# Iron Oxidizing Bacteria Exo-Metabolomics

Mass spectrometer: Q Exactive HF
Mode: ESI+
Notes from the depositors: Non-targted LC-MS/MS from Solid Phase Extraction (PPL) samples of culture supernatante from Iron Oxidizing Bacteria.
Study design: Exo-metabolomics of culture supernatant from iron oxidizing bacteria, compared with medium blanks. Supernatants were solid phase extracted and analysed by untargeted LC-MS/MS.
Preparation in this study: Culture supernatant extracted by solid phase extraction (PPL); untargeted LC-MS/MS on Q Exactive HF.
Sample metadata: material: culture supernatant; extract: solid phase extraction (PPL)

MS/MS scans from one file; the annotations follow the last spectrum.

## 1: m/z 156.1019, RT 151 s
Very strong at m/z 128.107 [C7H14NO+ loss of CO].
Strong at m/z 72.045 [C3H6NO+ loss of C5H8O].
Medium at m/z 132.979 156.102 [precursor].
Weak at m/z 94.066 [C6H8N+ loss of C2H6O2].
## 2: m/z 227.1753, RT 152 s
Very strong at m/z 86.097 [C5H12N+].
Strong at m/z 227.176 [precursor].
Medium at m/z 72.045 [C3H6NO+] 109.065 [C7H9O+] 114.092 [C6H12NO+] 121.102 [C9H13+] 123.081 [C8H11O+] 149.096 [C10H13O+ loss of C2H10N2O] 154.159 [C10H20N+ loss of C2H3NO2] 182.154 [C11H20NO+ loss of CH3NO] 199.180 [C11H23N2O+ loss of CO].
Weak at m/z 98.097 [C6H12N+] 108.081 [C7H10N+] 120.045 [C7H6NO+].
## 3: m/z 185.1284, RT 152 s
Very strong at m/z 72.045 [C3H6NO+] 96.081 [C6H10N+ loss of C3H7NO2].
Strong at m/z 86.097 [C5H12N+ loss of C4H5NO2] 140.107 [C8H14NO+ loss of CH3NO] 157.134 [C8H17N2O+ loss of CO].
Medium at m/z 69.034 [C4H5O+] 69.070 [C5H9+] 112.076 [C6H10NO+ loss of C3H7NO] 112.112 [C7H14N+ loss of C2H3NO2] 114.091 [C6H12NO+ loss of C3H5NO] 185.129 [precursor].
Weak at m/z 79.055 81.070 117.980.
## 4: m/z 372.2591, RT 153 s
Very strong at m/z 89.060 [C4H9O2+].
Strong at m/z 133.086 [C6H13O3+].
Medium at m/z 177.112 [C8H17O4+] 327.201.
Weak at m/z 74.097 87.045 91.058 286.011.
## 5: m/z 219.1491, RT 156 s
Very strong at m/z 112.076 [C6H10NO+] 134.060 [C8H8NO+ loss of C5H11N].
Medium at m/z 69.070 [C5H9+] 106.065 [C7H8N+] 219.149 [precursor].
Weak at m/z 87.045 203.143.
## 6: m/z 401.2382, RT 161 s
Very strong at m/z 89.060 [C4H9O2+].
Strong at m/z 133.086 [C6H13O3+].
Medium at m/z 57.034 [C3H5O+] 74.097 87.045 [C4H7O2+] 101.060 [C5H9O2+] 145.086 [C7H13O3+].
Weak at m/z 75.100 107.071.
## 7: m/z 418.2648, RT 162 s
Very strong at m/z 89.060 [C4H9O2+].
Strong at m/z 133.086 [C6H13O3+].
Medium at m/z 57.034 [C3H5O+] 74.097 87.045 [C4H7O2+] 101.060 [C5H9O2+] 145.086 [C7H13O3+] 177.112 [C8H17O4+].
Weak at m/z 59.050 107.070 [C4H11O3+] 239.148.
## 8: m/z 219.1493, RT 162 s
Very strong at m/z 112.076 [C6H10NO+] 134.060 [C8H8NO+ loss of C5H11N].
Medium at m/z 69.071 [C5H9+] 106.065 [C7H8N+] 201.102 219.149 [precursor].
Weak at m/z 173.108 184.076.
## 9: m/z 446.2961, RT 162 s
Very strong at m/z 89.060 [C4H9O2+] 133.086 [C6H13O3+].
Medium at m/z 57.034 [C3H5O+] 87.045 [C4H7O2+] 101.060 [C5H9O2+] 107.071 [C4H11O3+] 145.086 [C7H13O3+] 177.112 [C8H17O4+] 195.123 [C8H19O5+] 401.237.
Weak at m/z 74.097 189.112 239.148.
## 10: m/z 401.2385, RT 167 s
Very strong at m/z 89.060 [C4H9O2+].
Strong at m/z 133.086 [C6H13O3+].
Medium at m/z 57.034 [C3H5O+] 74.097 75.100 87.044 [C4H7O2+] 101.060 [C5H9O2+] 122.072 145.086 [C7H13O3+] 177.112 [C8H17O4+].
Weak at m/z 59.050 [C3H7O+] 107.071 303.322.
## 11: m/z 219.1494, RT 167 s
Very strong at m/z 112.076 [C6H10NO+] 134.060 [C8H8NO+ loss of C5H11N].
Medium at m/z 69.071 [C5H9+] 106.066 [C7H8N+] 219.148 [precursor].
## 12: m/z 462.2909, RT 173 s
Very strong at m/z 89.060 [C4H9O2+].
Strong at m/z 133.086 [C6H13O3+].
Medium at m/z 57.034 [C3H5O+] 87.045 [C4H7O2+] 101.060 [C5H9O2+] 145.086 [C7H13O3+] 177.112 [C8H17O4+].
## 13: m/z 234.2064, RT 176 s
Very strong at m/z 72.081 [C4H10N+].
Medium at m/z 93.058 234.206 [precursor].
## 14: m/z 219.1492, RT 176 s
Very strong at m/z 112.076 [C6H10NO+] 134.060 [C8H8NO+ loss of C5H11N].
Medium at m/z 69.071 [C5H9+] 106.065 [C7H8N+] 219.149 [precursor].
Weak at m/z 203.143.
## 15: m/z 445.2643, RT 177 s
Very strong at m/z 89.060 [C4H9O2+].
Strong at m/z 133.086 [C6H13O3+].
Medium at m/z 57.034 [C3H5O+] 74.097 87.045 [C4H7O2+] 101.060 [C5H9O2+] 145.086 [C7H13O3+] 177.112 [C8H17O4+].
Weak at m/z 91.058 107.070 219.194.
## 16: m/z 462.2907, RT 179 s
Very strong at m/z 89.060 [C4H9O2+] 133.086 [C6H13O3+].
Medium at m/z 87.045 [C4H7O2+] 101.060 [C5H9O2+] 145.086 [C7H13O3+] 177.112 [C8H17O4+].
Weak at m/z 57.034 [C3H5O+].
## 17: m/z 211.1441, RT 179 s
Very strong at m/z 166.086 [C9H12NO2+ loss of C2H7N].
Strong at m/z 126.055 [C6H8NO2+ loss of C5H11N].
Medium at m/z 86.097 [C5H12N+] 211.144 [precursor].
Weak at m/z 70.066 110.024 [C5H4NO2+].
## 18: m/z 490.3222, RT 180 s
Very strong at m/z 89.060 [C4H9O2+] 133.086 [C6H13O3+].
Medium at m/z 87.045 [C4H7O2+] 101.060 [C5H9O2+] 145.086 [C7H13O3+] 177.112 [C8H17O4+].
Weak at m/z 57.034 [C3H5O+] 107.071 189.112 [C9H17O4+] 195.123 219.074 239.149 [C10H23O6+].
## 19: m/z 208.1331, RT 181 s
Very strong at m/z 162.128 [C11H16N+ loss of CH2O2] 208.133 [precursor].
Strong at m/z 190.123 [C12H16NO+ loss of H2O].
Medium at m/z 106.065 [C7H8N+] 107.073 180.138 [C11H18NO+ loss of CO].
Weak at m/z 120.081.
## 20: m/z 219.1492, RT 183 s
Very strong at m/z 112.076 [C6H10NO+] 134.060 [C8H8NO+ loss of C5H11N].
Medium at m/z 69.070 [C5H9+] 106.065 [C7H8N+] 219.149 [precursor].
Weak at m/z 203.144.

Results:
1 (156.1019): Composition C8H14NO2+; not identified further.
2 (227.1753): Composition C12H23N2O2+; not identified further. Estimated probability 1.00.
3 (185.1284): Composition C9H17N2O2+; not identified further.
4 (372.2591): C16H38NO8+; most likely C16H34O8 as [M+NH4]+. No structure assigned. Class: Organooxygen compounds.
Possible structures for C16H34O8 [M+NH4]+ (probability): CCOCCOCCOCCOCCOCCOCCOCCO, p=0.20 | something else, p=0.80
5 (219.1491): C13H19N2O+; most likely C13H18N2O as [M+H]+. No structure assigned. Estimated probability 0.96.
Possible structures for C13H18N2O [M+H]+ (probability): N-methyl-N-phenylpiperidine-1-carboxamide, CN(C(=O)N1CCCCC1)c1ccccc1, p=0.17 | something else, p=0.83
6 (401.2382): C17H37O10+; most likely C17H36O10 as [M+H]+. No structure assigned.
Possible structures for C17H36O10 [M+H]+ (probability): OCCOCCOCCOCCOCC(O)COCCOCCOCCO (in silico), p=0.08 | OCCOCCOCCOCCOCC(CO)OCCOCCOCCO (in silico), p=0.03 | something else, p=0.89
7 (418.2648): C17H40NO10+; most likely C17H36O10 as [M+NH4]+. No structure assigned. Estimated probability 0.98.
Possible structures for C17H36O10 [M+NH4]+ (probability): OCCOCCOCCOCCOCCOCC(O)COCCOCCO (in silico), p=0.08 | OCCOCCOCCOCCOCC(O)COCCOCCOCCO (in silico), p=0.07 | something else, p=0.85
8 (219.1493): C13H19N2O+; most likely C13H18N2O as [M+H]+. No structure assigned. Estimated probability 0.96.
Possible structures for C13H18N2O [M+H]+ (probability): N-methyl-N-phenylpiperidine-1-carboxamide, CN(C(=O)N1CCCCC1)c1ccccc1, p=0.17 | something else, p=0.83
9 (446.2961): C19H44NO10+; most likely C19H40O10 as [M+NH4]+. No structure assigned. Estimated probability 0.96.
10 (401.2385): C17H37O10+; most likely C17H36O10 as [M+H]+. No structure assigned. Estimated probability 0.97.
Possible structures for C17H36O10 [M+H]+ (probability): OCCOCCOCCOCCOCC(O)COCCOCCOCCO (in silico), p=0.08 | OCCOCCOCCOCCOCC(CO)OCCOCCOCCO (in silico), p=0.03 | something else, p=0.89
11 (219.1494): C13H19N2O+; most likely C13H18N2O as [M+H]+. No structure assigned.
Possible structures for C13H18N2O [M+H]+ (probability): N-methyl-N-phenylpiperidine-1-carboxamide, CN(C(=O)N1CCCCC1)c1ccccc1, p=0.17 | something else, p=0.83
12 (462.2909): C19H44NO11+; most likely C19H40O11 as [M+NH4]+. No structure assigned. Class: Glycerolipids.
Possible structures for C19H40O11 [M+NH4]+ (probability): OCCOCCOCCOCCOCC(O)COCCOCCOCCOCCO (in silico), p=0.06 | OCCOCCOCCOCCOCCOCC(O)COCCOCCOCCO (in silico), p=0.05 | something else, p=0.89
13 (234.2064): C12H28NO3+; most likely C12H27NO3 as [M+H]+. No structure assigned.
Possible structures for C12H27NO3 [M+H]+ (probability): 2-[2-(2-butoxyethoxy)ethoxy]-N,N-dimethylethanamine, CCCCOCCOCCOCCN(C)C, p=0.36 | 2-[2-(2-butoxyethoxy)ethoxy]-N-ethylethanamine, CCCCOCCOCCOCCNCC, p=0.08 | something else, p=0.56
14 (219.1492): C13H19N2O+; most likely C13H18N2O as [M+H]+. No structure assigned. Estimated probability 0.96.
Possible structures for C13H18N2O [M+H]+ (probability): N-methyl-N-phenylpiperidine-1-carboxamide, CN(C(=O)N1CCCCC1)c1ccccc1, p=0.17 | something else, p=0.83
15 (445.2643): C19H41O11+; most likely C19H40O11 as [M+H]+. No structure assigned.
16 (462.2907): C19H44NO11+; most likely C19H40O11 as [M+NH4]+. No structure assigned. Class: Glycerolipids. Estimated probability 0.99.
Possible structures for C19H40O11 [M+NH4]+ (probability): OCCOCCOCCOCCOCC(O)COCCOCCOCCOCCO (in silico), p=0.06 | OCCOCCOCCOCCOCCOCC(O)COCCOCCOCCO (in silico), p=0.05 | something else, p=0.89
17 (211.1441): Composition C11H19N2O2+; not identified further. Estimated probability 0.99.
18 (490.3222): C21H48NO11+; most likely C21H44O11 as [M+NH4]+. No structure assigned. Estimated probability 0.91.
19 (208.1331): Composition C12H18NO2+; not identified further. Class: Pyridines and derivatives.
20 (219.1492): C13H19N2O+; most likely C13H18N2O as [M+H]+. No structure assigned.
Possible structures for C13H18N2O [M+H]+ (probability): N-methyl-N-phenylpiperidine-1-carboxamide, CN(C(=O)N1CCCCC1)c1ccccc1, p=0.17 | something else, p=0.83
